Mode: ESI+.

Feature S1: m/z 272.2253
58.9605[9] / 67.0537[13] <C5H7+> / 69.0697[9] <C5H9+> / 70.0654[11] <C4H8N+> / 71.0849[24] <C5H11+> / 81.0679[12] / 83.0858[10] <C6H11+> / 85.1002[15] / 90.0550[100] <C3H8NO2+> / 95.0853[23] <C7H11+> / 97.0651[10] <C6H9O+> / 99.9849[9] / 105.0702[9] <C8H9+> / 109.1023[14] <C8H13+> / 200.1072[9] / 203.0214[10] / 210.0896[10] / 212.0692[10] / 240.0871[10] / 241.0941[17] / 270.1842[10] / 270.3172[20]
Call: The ion is C15H30NO3+. Likely class: Carboxylic acids and derivatives. RT = 2200 s.
Ranked candidates for C15H29NO3 [M+H]+: 2-(dodecanoylamino)propanoic acid, CCCCCCCCCCCC(=O)NC(C)C(=O)O, p=7% | N-Dodecanoyl-N-methylglycine, CCCCCCCCCCCC(=O)N(C)CC(=O)O, p=4% | not listed, p=89%

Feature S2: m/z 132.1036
57.0583[3] / 57.0704[5] <C4H9+> / 62.9292[15] / 64.9277[7] / 67.0528[7] / 69.0703[15] <C5H9+> / 70.0658[9] <C4H8N+> / 74.9367[3] / 77.0383[6] / 82.9786[3] / 84.0455[4] / 86.0959[100] <C5H12N+> / 92.9018[5] / 93.0695[3] / 97.9923[5] / 105.0715[3] / 106.0650[3] / 115.9623[5] / 117.9600[7] / 118.9220[3] / 126.9972[3] / 130.0652[5]
Call: The ion is C6H14NO2+. May be an in-source fragment. RT = 2209 s

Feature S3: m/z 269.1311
71.0855[23] <C5H11+> / 85.1007[20] / 90.0554[40] <C3H8NO2+> / 95.0851[11] <C7H11+> / 109.1014[16] <C8H13+> / 130.0654[8] <C9H8N+> / 185.0712[79] <C11H9N2O+> / 186.0737[11] / 186.9500[6] / 193.0773[8] / 196.1138[7] / 211.0854[9] / 212.0939[11] <C13H12N2O+•> / 231.0713[9] / 239.0809[28] <C14H11N2O2+> / 240.0896[100] <C14H12N2O2+•> / 241.0940[17] / 241.1333[20] <C15H17N2O+> / 254.1030[7] / 255.1123[7] <C15H15N2O2+> / 259.1025[12] / 269.1280[22] <C16H17N2O2+ (precursor)>
Call: Formula C16H16N2O2 ([M+H]+), rings plus double bonds: 10. No structure assigned. RT = 2200 s

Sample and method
Acquired on: maXis
Preparation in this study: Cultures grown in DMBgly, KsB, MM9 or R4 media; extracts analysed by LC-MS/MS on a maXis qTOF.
Run details: medium: MM9; run type: medium control
Study: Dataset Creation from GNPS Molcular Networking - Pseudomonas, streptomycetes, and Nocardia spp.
Keywords: paired omics, Pseudomonas, Nocardia, Streptomycetes
